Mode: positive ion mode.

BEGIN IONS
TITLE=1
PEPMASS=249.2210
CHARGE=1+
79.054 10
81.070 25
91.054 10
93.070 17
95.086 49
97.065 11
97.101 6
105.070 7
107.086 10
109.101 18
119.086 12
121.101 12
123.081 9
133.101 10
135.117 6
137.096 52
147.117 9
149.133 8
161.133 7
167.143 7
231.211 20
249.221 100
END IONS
Level 3: related to the [M+H]+ ion of b-Caryophyllene oxide, C=C1CCC2OC2(C)CCC2C1CC2(C)C, with +C2H4 (+28.0313 Da). That gives C17H28O ([M+H]+). The scaffold is a hypothesis. Retention time: 13.0 min.
Assigned peaks: 249.221 C17H29O+ precursor | 231.211 C17H27+ (H2O lost) | 167.143 C11H19O+ (C6H10 lost) | 161.133 C12H17+ (C5H12O lost) | 149.133 C11H17+ | 147.117 C11H15+ | 137.096 C9H13O+ | 135.117 C10H15+ | 133.101 C10H13+ | 123.081 C8H11O+ | 121.101 C9H13+ | 119.086 C9H11+ | 109.101 C8H13+ | 107.086 C8H11+ | 105.070 C8H9+ | 97.101 C7H13+ | 97.065 C6H9O+ | 95.086 C7H11+ | 93.070 C7H9+ | 91.054 C7H7+ | 81.070 C6H9+ | 79.054 C6H7+

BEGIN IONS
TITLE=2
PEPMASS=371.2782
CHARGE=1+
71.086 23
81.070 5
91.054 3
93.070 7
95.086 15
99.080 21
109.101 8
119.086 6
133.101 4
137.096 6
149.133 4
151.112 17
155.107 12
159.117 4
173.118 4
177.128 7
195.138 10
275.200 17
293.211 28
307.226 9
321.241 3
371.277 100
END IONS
C21H39O5+; most likely C21H38O5 as [M+H]+. No structure assigned. Retention time: 13.0 min.
Assigned peaks: 371.277 C21H39O5+ precursor | 321.241 C20H33O3+ (CH6O2 lost) | 307.226 C19H31O3+ (C2H8O2 lost) | 293.211 C18H29O3+ (C3H10O2 lost) | 275.200 C18H27O2+ (C3H12O3 lost) | 195.138 C12H19O2+ | 177.128 C12H17O+ | 173.118 C9H17O3+ | 159.117 C12H15+ | 155.107 C9H15O2+ | 151.112 C10H15O+ | 149.133 C11H17+ | 137.096 C9H13O+ | 133.101 C10H13+ | 119.086 C9H11+ | 109.101 C8H13+ | 99.080 C6H11O+ | 95.086 C7H11+ | 93.070 C7H9+ | 91.054 C7H7+ | 81.070 C6H9+ | 71.086 C5H11+

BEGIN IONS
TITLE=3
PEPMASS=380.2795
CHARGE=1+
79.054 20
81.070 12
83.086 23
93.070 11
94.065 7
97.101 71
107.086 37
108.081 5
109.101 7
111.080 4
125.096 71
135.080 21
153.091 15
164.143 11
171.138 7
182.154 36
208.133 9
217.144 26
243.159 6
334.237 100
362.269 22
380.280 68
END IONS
C22H38NO4+; most likely C22H37NO4 as [M+H]+. No structure assigned. Retention time: 13.0 min.
Assigned peaks: 380.280 C22H38NO4+ precursor | 362.269 C22H36NO3+ (H2O lost) | 334.237 C20H32NO3+ (C2H6O lost) | 243.159 C13H23O4+ | 217.144 C11H21O4+ | 208.133 C12H18NO2+ | 182.154 C11H20NO+ | 171.138 C10H19O2+ | 164.143 C11H18N+ | 153.091 C9H13O2+ | 135.080 C9H11O+ | 125.096 C8H13O+ | 111.080 C7H11O+ | 109.101 C8H13+ | 108.081 C7H10N+ | 107.086 C8H11+ | 97.101 C7H13+ | 94.065 C6H8N+ | 93.070 C7H9+ | 83.086 C6H11+ | 81.070 C6H9+ | 79.054 C6H7+

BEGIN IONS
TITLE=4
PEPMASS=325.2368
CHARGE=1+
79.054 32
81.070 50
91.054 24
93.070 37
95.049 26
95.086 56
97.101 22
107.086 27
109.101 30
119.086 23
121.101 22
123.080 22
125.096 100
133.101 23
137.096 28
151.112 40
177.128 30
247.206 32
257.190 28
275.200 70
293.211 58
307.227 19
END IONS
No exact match. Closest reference: FA 18:2;O3 ([M+H-H2O]+ 311.2217), shifted by +14.0157 (+CH2). That gives C19H33O4+. The scaffold is a hypothesis. Retention time: 13.0 min.
Assigned peaks: 307.227 C19H31O3+ (H2O lost) | 293.211 C18H29O3+ (CH4O lost) | 275.200 C18H27O2+ (CH6O2 lost) | 257.190 C18H25O+ (CH8O3 lost) | 177.128 C12H17O+ | 151.112 C10H15O+ | 137.096 C9H13O+ | 133.101 C10H13+ | 125.096 C8H13O+ | 123.080 C8H11O+ | 121.101 C9H13+ | 119.086 C9H11+ | 109.101 C8H13+ | 107.086 C8H11+ | 97.101 C7H13+ | 95.086 C7H11+ | 95.049 C6H7O+ | 93.070 C7H9+ | 91.054 C7H7+ | 81.070 C6H9+ | 79.054 C6H7+

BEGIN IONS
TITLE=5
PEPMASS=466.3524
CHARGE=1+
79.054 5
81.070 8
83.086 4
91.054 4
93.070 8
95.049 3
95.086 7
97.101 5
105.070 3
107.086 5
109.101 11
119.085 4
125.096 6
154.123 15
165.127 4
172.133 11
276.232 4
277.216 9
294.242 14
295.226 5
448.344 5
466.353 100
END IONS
Tentative composition C27H48NO5+. Retention time: 13.0 min.
Assigned peaks: 466.353 C27H48NO5+ precursor | 295.226 C18H31O3+ | 294.242 C18H32NO2+ | 277.216 C18H29O2+ | 276.232 C18H30NO+ | 172.133 C9H18NO2+ | 165.127 C11H17O+ | 154.123 C9H16NO+ | 125.096 C8H13O+ | 119.085 C9H11+ | 109.101 C8H13+ | 107.086 C8H11+ | 105.070 C8H9+ | 97.101 C7H13+ | 95.086 C7H11+ | 95.049 C6H7O+ | 93.070 C7H9+ | 91.054 C7H7+ | 83.086 C6H11+ | 81.070 C6H9+ | 79.054 C6H7+

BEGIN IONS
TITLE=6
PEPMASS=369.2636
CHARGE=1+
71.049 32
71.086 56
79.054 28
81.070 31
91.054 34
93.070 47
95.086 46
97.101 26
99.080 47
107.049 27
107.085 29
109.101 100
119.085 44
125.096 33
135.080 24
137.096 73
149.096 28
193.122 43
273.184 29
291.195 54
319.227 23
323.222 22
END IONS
Ion formula C21H37O5+; adduct and structure open. Retention time: 13.1 min.
Assigned peaks: 323.222 C19H31O4+ (C2H6O lost) | 319.227 C20H31O3+ (CH6O2 lost) | 291.195 C18H27O3+ (C3H10O2 lost) | 273.184 C18H25O2+ (C3H12O3 lost) | 193.122 C12H17O2+ | 149.096 C10H13O+ | 137.096 C9H13O+ | 135.080 C9H11O+ | 125.096 C8H13O+ | 119.085 C9H11+ | 109.101 C8H13+ | 107.085 C8H11+ | 107.049 C7H7O+ | 99.080 C6H11O+ | 97.101 C7H13+ | 95.086 C7H11+ | 93.070 C7H9+ | 91.054 C7H7+ | 81.070 C6H9+ | 79.054 C6H7+ | 71.086 C5H11+ | 71.049 C4H7O+

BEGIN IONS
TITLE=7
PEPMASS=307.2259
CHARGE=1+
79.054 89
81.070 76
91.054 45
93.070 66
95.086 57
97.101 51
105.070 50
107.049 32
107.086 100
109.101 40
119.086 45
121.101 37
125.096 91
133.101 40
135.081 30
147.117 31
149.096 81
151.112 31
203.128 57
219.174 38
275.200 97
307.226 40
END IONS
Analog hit: FA 18:4;O | [M+H]+ | delta +14.0157 | +CH2. Likely C19H30O3, observed as [M+H]+. Probably one more CH2 (methylated form or homolog); the site is not known. The scaffold is a hypothesis. Retention time: 13.1 min.
Assigned peaks: 307.226 C19H31O3+ precursor | 275.200 C18H27O2+ (CH4O lost) | 151.112 C10H15O+ | 149.096 C10H13O+ | 147.117 C11H15+ | 135.081 C9H11O+ | 133.101 C10H13+ | 125.096 C8H13O+ | 121.101 C9H13+ | 119.086 C9H11+ | 109.101 C8H13+ | 107.086 C8H11+ | 107.049 C7H7O+ | 105.070 C8H9+ | 97.101 C7H13+ | 95.086 C7H11+ | 93.070 C7H9+ | 91.054 C7H7+ | 81.070 C6H9+ | 79.054 C6H7+

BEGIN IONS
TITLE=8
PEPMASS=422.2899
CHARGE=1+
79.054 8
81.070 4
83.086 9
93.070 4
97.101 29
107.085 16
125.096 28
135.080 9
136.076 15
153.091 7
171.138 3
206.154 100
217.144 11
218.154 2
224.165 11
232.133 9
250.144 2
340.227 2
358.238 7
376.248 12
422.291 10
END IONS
Ion formula C24H40NO5+; adduct and structure open. Retention time: 13.1 min.
Assigned peaks: 422.291 C24H40NO5+ precursor | 376.248 C22H34NO4+ (C2H6O lost) | 358.238 C22H32NO3+ (C2H8O2 lost) | 232.133 C14H18NO2+ | 224.165 C13H22NO2+ | 217.144 C11H21O4+ | 206.154 C13H20NO+ | 153.091 C9H13O2+ | 136.076 C8H10NO+ | 135.080 C9H11O+ | 125.096 C8H13O+ | 107.085 C8H11+ | 97.101 C7H13+ | 83.086 C6H11+ | 79.054 C6H7+

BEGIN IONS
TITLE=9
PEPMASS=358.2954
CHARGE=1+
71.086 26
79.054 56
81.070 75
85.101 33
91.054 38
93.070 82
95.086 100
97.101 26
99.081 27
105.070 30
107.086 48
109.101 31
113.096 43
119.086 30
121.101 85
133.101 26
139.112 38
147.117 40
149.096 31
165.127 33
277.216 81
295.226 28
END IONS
C20H40NO4+; most likely C20H36O4 as [M+NH4]+. No structure assigned. Retention time: 13.2 min.
Assigned peaks: 295.226 C18H31O3+ (C2H9NO lost) | 277.216 C18H29O2+ (C2H11NO2 lost) | 165.127 C11H17O+ | 149.096 C10H13O+ | 147.117 C11H15+ | 139.112 C9H15O+ | 133.101 C10H13+ | 121.101 C9H13+ | 119.086 C9H11+ | 113.096 C7H13O+ | 109.101 C8H13+ | 107.086 C8H11+ | 105.070 C8H9+ | 99.081 C6H11O+ | 97.101 C7H13+ | 95.086 C7H11+ | 93.070 C7H9+ | 91.054 C7H7+ | 85.101 C6H13+ | 81.070 C6H9+ | 79.054 C6H7+ | 71.086 C5H11+

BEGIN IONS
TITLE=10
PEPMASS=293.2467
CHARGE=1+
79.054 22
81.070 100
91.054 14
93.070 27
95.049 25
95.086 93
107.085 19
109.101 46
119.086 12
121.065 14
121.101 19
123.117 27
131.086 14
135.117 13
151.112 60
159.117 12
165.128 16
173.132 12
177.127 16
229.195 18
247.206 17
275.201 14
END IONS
Ion formula C19H33O2+; adduct and structure open. Retention time: 13.2 min.
Assigned peaks: 247.206 C17H27O+ (C2H6O lost) | 229.195 C17H25+ (C2H8O2 lost) | 177.127 C12H17O+ | 165.128 C11H17O+ | 159.117 C12H15+ | 151.112 C10H15O+ | 135.117 C10H15+ | 131.086 C10H11+ | 123.117 C9H15+ | 121.101 C9H13+ | 121.065 C8H9O+ | 119.086 C9H11+ | 109.101 C8H13+ | 107.085 C8H11+ | 95.086 C7H11+ | 95.049 C6H7O+ | 93.070 C7H9+ | 91.054 C7H7+ | 81.070 C6H9+ | 79.054 C6H7+

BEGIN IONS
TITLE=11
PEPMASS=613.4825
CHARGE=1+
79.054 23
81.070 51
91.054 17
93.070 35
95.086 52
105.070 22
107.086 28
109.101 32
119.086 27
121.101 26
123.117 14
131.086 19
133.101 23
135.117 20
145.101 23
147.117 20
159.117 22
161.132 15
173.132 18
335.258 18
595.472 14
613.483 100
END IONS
Ion formula C39H65O5+; adduct and structure open. Retention time: 13.3 min.
Assigned peaks: 613.483 C39H65O5+ precursor | 595.472 C39H63O4+ (H2O lost) | 335.258 C21H35O3+ | 173.132 C13H17+ | 161.132 C12H17+ | 159.117 C12H15+ | 147.117 C11H15+ | 145.101 C11H13+ | 135.117 C10H15+ | 133.101 C10H13+ | 131.086 C10H11+ | 123.117 C9H15+ | 121.101 C9H13+ | 119.086 C9H11+ | 109.101 C8H13+ | 107.086 C8H11+ | 105.070 C8H9+ | 95.086 C7H11+ | 93.070 C7H9+ | 91.054 C7H7+ | 81.070 C6H9+ | 79.054 C6H7+

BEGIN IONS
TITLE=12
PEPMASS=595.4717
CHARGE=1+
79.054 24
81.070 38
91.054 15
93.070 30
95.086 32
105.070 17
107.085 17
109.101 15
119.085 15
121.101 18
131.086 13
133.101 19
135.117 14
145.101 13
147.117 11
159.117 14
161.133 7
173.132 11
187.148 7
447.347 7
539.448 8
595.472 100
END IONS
Ion formula C39H63O4+; adduct and structure open. Retention time: 13.3 min.
Assigned peaks: 595.472 C39H63O4+ precursor | 539.448 C36H59O3+ (C3H4O lost) | 447.347 C28H47O4+ | 187.148 C14H19+ | 173.132 C13H17+ | 161.133 C12H17+ | 159.117 C12H15+ | 147.117 C11H15+ | 145.101 C11H13+ | 135.117 C10H15+ | 133.101 C10H13+ | 131.086 C10H11+ | 121.101 C9H13+ | 119.085 C9H11+ | 109.101 C8H13+ | 107.085 C8H11+ | 105.070 C8H9+ | 95.086 C7H11+ | 93.070 C7H9+ | 91.054 C7H7+ | 81.070 C6H9+ | 79.054 C6H7+

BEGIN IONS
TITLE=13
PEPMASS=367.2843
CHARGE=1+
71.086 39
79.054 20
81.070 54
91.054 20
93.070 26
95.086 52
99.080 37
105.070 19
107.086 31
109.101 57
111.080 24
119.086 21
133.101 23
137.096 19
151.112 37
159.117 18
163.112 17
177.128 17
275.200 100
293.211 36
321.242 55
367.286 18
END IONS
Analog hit: FA 18:2;O3 | [M+H-H2O]+ | delta +56.0626 | +C4H8. That gives C22H39O4+. The link is tentative. Retention time: 13.3 min.
Assigned peaks: 367.286 C22H39O4+ precursor | 293.211 C18H29O3+ (C4H10O lost) | 177.128 C12H17O+ | 163.112 C11H15O+ | 159.117 C12H15+ | 151.112 C10H15O+ | 137.096 C9H13O+ | 133.101 C10H13+ | 119.086 C9H11+ | 111.080 C7H11O+ | 109.101 C8H13+ | 107.086 C8H11+ | 105.070 C8H9+ | 95.086 C7H11+ | 93.070 C7H9+ | 91.054 C7H7+ | 81.070 C6H9+ | 79.054 C6H7+

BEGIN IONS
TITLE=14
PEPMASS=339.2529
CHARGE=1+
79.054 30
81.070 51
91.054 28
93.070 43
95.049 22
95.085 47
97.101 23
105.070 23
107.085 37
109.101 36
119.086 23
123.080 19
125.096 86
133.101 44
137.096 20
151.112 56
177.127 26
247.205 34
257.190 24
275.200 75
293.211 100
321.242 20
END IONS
C20H35O4+; most likely C20H34O4 as [M+H]+. No structure assigned. Retention time: 13.3 min.
Assigned peaks: 321.242 C20H33O3+ (H2O lost) | 293.211 C18H29O3+ (C2H6O lost) | 275.200 C18H27O2+ (C2H8O2 lost) | 257.190 C18H25O+ (C2H10O3 lost) | 247.205 C17H27O+ (C3H8O3 lost) | 177.127 C12H17O+ | 151.112 C10H15O+ | 137.096 C9H13O+ | 133.101 C10H13+ | 125.096 C8H13O+ | 123.080 C8H11O+ | 119.086 C9H11+ | 109.101 C8H13+ | 107.085 C8H11+ | 105.070 C8H9+ | 97.101 C7H13+ | 95.085 C7H11+ | 95.049 C6H7O+ | 93.070 C7H9+ | 91.054 C7H7+ | 81.070 C6H9+ | 79.054 C6H7+

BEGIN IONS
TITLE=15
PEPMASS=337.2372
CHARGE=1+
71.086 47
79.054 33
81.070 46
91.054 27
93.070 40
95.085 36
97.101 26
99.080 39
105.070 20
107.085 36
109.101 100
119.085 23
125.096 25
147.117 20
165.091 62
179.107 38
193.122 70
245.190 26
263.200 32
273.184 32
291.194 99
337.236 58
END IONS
Ion formula C20H33O4+; adduct and structure open. Retention time: 13.4 min.
Assigned peaks: 337.236 C20H33O4+ precursor | 273.184 C18H25O2+ (C2H8O2 lost) | 263.200 C17H27O2+ (C3H6O2 lost) | 245.190 C17H25O+ (C3H8O3 lost) | 193.122 C12H17O2+ | 179.107 C11H15O2+ | 165.091 C10H13O2+ | 147.117 C11H15+ | 125.096 C8H13O+ | 119.085 C9H11+ | 109.101 C8H13+ | 107.085 C8H11+ | 105.070 C8H9+ | 99.080 C6H11O+ | 97.101 C7H13+ | 95.085 C7H11+ | 93.070 C7H9+ | 91.054 C7H7+ | 81.070 C6H9+ | 79.054 C6H7+ | 71.086 C5H11+

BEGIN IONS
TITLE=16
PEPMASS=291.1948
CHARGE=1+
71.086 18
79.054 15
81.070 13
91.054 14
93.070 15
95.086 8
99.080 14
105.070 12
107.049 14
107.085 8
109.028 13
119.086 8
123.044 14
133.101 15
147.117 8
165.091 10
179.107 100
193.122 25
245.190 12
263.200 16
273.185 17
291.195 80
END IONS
Ion formula C18H27O3+; adduct and structure open. Possibly formed in the source. Retention time: 13.4 min.
Assigned peaks: 291.195 C18H27O3+ precursor | 273.185 C18H25O2+ (H2O lost) | 263.200 C17H27O2+ (CO lost) | 245.190 C17H25O+ (CH2O2 lost) | 193.122 C12H17O2+ (C6H10O lost) | 179.107 C11H15O2+ | 165.091 C10H13O2+ | 147.117 C11H15+ | 133.101 C10H13+ | 123.044 C7H7O2+ | 119.086 C9H11+ | 109.028 C6H5O2+ | 107.085 C8H11+ | 107.049 C7H7O+ | 105.070 C8H9+ | 99.080 C6H11O+ | 95.086 C7H11+ | 93.070 C7H9+ | 91.054 C7H7+ | 81.070 C6H9+ | 79.054 C6H7+ | 71.086 C5H11+

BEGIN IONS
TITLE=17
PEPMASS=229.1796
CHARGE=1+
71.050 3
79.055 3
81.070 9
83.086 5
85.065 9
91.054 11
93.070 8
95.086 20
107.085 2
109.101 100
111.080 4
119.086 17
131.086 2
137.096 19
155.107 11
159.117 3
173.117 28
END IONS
C13H25O3+; most likely C13H24O3 as [M+H]+. No structure assigned. Retention time: 13.4 min.
Possible structures for C13H24O3 [M+H]+ (probability): 0.15 butyl 9-oxononanoate, CCCCOC(=O)CCCCCCCC=O | 0.05 butyl 8-oxononanoate, CCCCOC(=O)CCCCCCC(C)=O | 0.80 none of these
Assigned peaks: 173.117 C9H17O3+ (C4H8 lost) | 155.107 C9H15O2+ (C4H10O lost) | 119.086 C9H11+ | 111.080 C7H11O+ | 109.101 C8H13+ | 95.086 C7H11+ | 93.070 C7H9+ | 91.054 C7H7+ | 85.065 C5H9O+ | 83.086 C6H11+ | 81.070 C6H9+

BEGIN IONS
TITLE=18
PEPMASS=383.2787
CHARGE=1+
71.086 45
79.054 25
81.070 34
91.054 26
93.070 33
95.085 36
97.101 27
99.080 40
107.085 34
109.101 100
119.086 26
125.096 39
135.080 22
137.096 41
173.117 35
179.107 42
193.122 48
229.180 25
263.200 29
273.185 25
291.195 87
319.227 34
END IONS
Ion formula C22H39O5+; adduct and structure open. Retention time: 13.5 min.
Assigned peaks: 319.227 C20H31O3+ (C2H8O2 lost) | 263.200 C17H27O2+ | 229.180 C13H25O3+ | 193.122 C12H17O2+ | 179.107 C11H15O2+ | 173.117 C9H17O3+ | 137.096 C9H13O+ | 135.080 C9H11O+ | 125.096 C8H13O+ | 119.086 C9H11+ | 109.101 C8H13+ | 107.085 C8H11+ | 99.080 C6H11O+ | 97.101 C7H13+ | 95.085 C7H11+ | 93.070 C7H9+ | 91.054 C7H7+ | 81.070 C6H9+ | 79.054 C6H7+ | 71.086 C5H11+

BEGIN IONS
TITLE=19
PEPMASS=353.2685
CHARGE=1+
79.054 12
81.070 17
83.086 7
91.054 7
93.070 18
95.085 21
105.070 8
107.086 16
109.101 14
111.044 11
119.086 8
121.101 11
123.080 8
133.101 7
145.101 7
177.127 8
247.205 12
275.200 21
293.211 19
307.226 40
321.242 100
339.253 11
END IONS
C21H37O4+; most likely C21H36O4 as [M+H]+. No structure assigned. Retention time: 13.5 min.
Assigned peaks: 339.253 C20H35O4+ (CH2 lost) | 321.242 C20H33O3+ (CH4O lost) | 307.226 C19H31O3+ (C2H6O lost) | 293.211 C18H29O3+ (C3H8O lost) | 275.200 C18H27O2+ (C3H10O2 lost) | 247.205 C17H27O+ | 177.127 C12H17O+ | 145.101 C11H13+ | 133.101 C10H13+ | 123.080 C8H11O+ | 121.101 C9H13+ | 119.086 C9H11+ | 111.044 C6H7O2+ | 109.101 C8H13+ | 107.086 C8H11+ | 105.070 C8H9+ | 95.085 C7H11+ | 93.070 C7H9+ | 91.054 C7H7+ | 83.086 C6H11+ | 81.070 C6H9+ | 79.054 C6H7+

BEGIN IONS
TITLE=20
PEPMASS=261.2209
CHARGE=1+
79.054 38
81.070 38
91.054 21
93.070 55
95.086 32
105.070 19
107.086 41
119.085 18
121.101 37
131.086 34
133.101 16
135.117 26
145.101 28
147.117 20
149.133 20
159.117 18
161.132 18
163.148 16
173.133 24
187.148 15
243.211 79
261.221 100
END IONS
Ion formula C18H29O+; adduct and structure open. Retention time: 13.6 min.
Assigned peaks: 261.221 C18H29O+ precursor | 243.211 C18H27+ (H2O lost) | 187.148 C14H19+ (C4H10O lost) | 173.133 C13H17+ (C5H12O lost) | 163.148 C12H19+ (C6H10O lost) | 161.132 C12H17+ | 159.117 C12H15+ | 149.133 C11H17+ | 147.117 C11H15+ | 145.101 C11H13+ | 135.117 C10H15+ | 133.101 C10H13+ | 131.086 C10H11+ | 121.101 C9H13+ | 119.085 C9H11+ | 107.086 C8H11+ | 105.070 C8H9+ | 95.086 C7H11+ | 93.070 C7H9+ | 91.054 C7H7+ | 81.070 C6H9+ | 79.054 C6H7+

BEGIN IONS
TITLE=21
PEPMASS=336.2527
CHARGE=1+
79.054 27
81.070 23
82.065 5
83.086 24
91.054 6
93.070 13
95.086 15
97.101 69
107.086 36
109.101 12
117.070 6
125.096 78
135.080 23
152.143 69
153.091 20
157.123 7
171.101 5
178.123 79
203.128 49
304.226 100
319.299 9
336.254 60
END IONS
C20H34NO3+; most likely C20H33NO3 as [M+H]+. No structure assigned. Retention time: 13.6 min.
Assigned peaks: 336.254 C20H34NO3+ precursor | 304.226 C19H30NO2+ (CH4O lost) | 178.123 C11H16NO+ | 171.101 C9H15O3+ | 157.123 C9H17O2+ | 153.091 C9H13O2+ | 152.143 C10H18N+ | 135.080 C9H11O+ | 125.096 C8H13O+ | 117.070 C9H9+ | 109.101 C8H13+ | 107.086 C8H11+ | 97.101 C7H13+ | 95.086 C7H11+ | 93.070 C7H9+ | 91.054 C7H7+ | 83.086 C6H11+ | 82.065 C5H8N+ | 81.070 C6H9+ | 79.054 C6H7+

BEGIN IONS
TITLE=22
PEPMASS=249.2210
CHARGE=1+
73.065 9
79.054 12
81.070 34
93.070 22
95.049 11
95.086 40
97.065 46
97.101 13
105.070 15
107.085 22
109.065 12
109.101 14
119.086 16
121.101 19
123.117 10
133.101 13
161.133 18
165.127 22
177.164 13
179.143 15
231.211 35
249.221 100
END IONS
Ion formula C17H29O+; adduct and structure open. Retention time: 13.6 min.
Assigned peaks: 249.221 C17H29O+ precursor | 231.211 C17H27+ (H2O lost) | 179.143 C12H19O+ (C5H10 lost) | 177.164 C13H21+ (C4H8O lost) | 165.127 C11H17O+ (C6H12 lost) | 161.133 C12H17+ (C5H12O lost) | 133.101 C10H13+ | 123.117 C9H15+ | 121.101 C9H13+ | 119.086 C9H11+ | 109.101 C8H13+ | 109.065 C7H9O+ | 107.085 C8H11+ | 105.070 C8H9+ | 97.101 C7H13+ | 97.065 C6H9O+ | 95.086 C7H11+ | 95.049 C6H7O+ | 93.070 C7H9+ | 81.070 C6H9+ | 79.054 C6H7+ | 73.065 C4H9O+

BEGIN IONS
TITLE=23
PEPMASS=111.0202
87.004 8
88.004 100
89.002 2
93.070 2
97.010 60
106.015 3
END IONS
Not annotated. Retention time: 13.7 min.

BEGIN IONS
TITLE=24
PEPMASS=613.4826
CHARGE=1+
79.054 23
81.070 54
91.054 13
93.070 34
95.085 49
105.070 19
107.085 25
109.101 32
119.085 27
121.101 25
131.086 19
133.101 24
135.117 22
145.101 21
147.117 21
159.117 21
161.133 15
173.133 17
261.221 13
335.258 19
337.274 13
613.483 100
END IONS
C39H65O5+; most likely C39H64O5 as [M+H]+. No structure assigned. Retention time: 13.7 min.
Assigned peaks: 613.483 C39H65O5+ precursor | 337.274 C21H37O3+ | 335.258 C21H35O3+ | 261.221 C18H29O+ | 173.133 C13H17+ | 161.133 C12H17+ | 159.117 C12H15+ | 147.117 C11H15+ | 145.101 C11H13+ | 135.117 C10H15+ | 133.101 C10H13+ | 131.086 C10H11+ | 121.101 C9H13+ | 119.085 C9H11+ | 109.101 C8H13+ | 107.085 C8H11+ | 105.070 C8H9+ | 95.085 C7H11+ | 93.070 C7H9+ | 91.054 C7H7+ | 81.070 C6H9+ | 79.054 C6H7+

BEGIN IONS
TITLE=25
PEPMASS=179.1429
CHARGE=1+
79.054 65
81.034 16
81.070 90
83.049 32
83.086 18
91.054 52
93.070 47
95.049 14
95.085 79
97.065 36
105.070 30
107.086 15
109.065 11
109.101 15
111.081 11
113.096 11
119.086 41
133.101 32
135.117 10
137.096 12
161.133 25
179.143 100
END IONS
Level 3: related to the [M+H]+ ion of Perillaldehyde, C=C(C)C1CC=C(C=O)CC1, with +C2H4 (+28.0313 Da). Formula C12H18O, [M+H]+. The scaffold is a hypothesis. Retention time: 13.7 min.
Assigned peaks: 179.143 C12H19O+ precursor | 161.133 C12H17+ (H2O lost) | 137.096 C9H13O+ (C3H6 lost) | 135.117 C10H15+ (C2H4O lost) | 133.101 C10H13+ (C2H6O lost) | 119.086 C9H11+ (C3H8O lost) | 113.096 C7H13O+ (C5H6 lost) | 111.081 C7H11O+ (C5H8 lost) | 109.101 C8H13+ (C4H6O lost) | 109.065 C7H9O+ (C5H10 lost) | 107.086 C8H11+ (C4H8O lost) | 105.070 C8H9+ (C4H10O lost) | 97.065 C6H9O+ (C6H10 lost) | 95.085 C7H11+ (C5H8O lost) | 95.049 C6H7O+ (C6H12 lost) | 93.070 C7H9+ (C5H10O lost) | 91.054 C7H7+ (C5H12O lost) | 83.086 C6H11+ (C6H8O lost) | 83.049 C5H7O+ (C7H12 lost) | 81.070 C6H9+ (C6H10O lost) | 81.034 C5H5O+ (C7H14 lost) | 79.054 C6H7+

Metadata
Organism: Solanum lycopersicum
Instrument: Q Exactive
Preparation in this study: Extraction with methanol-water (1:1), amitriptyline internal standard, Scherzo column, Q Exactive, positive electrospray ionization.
Run details: material: Roots; extract: methanol-water (1:1); method: Scherzo column, positive ESI, Q Exactive
Data set: Tomato Endophyte Positive Mode
Repository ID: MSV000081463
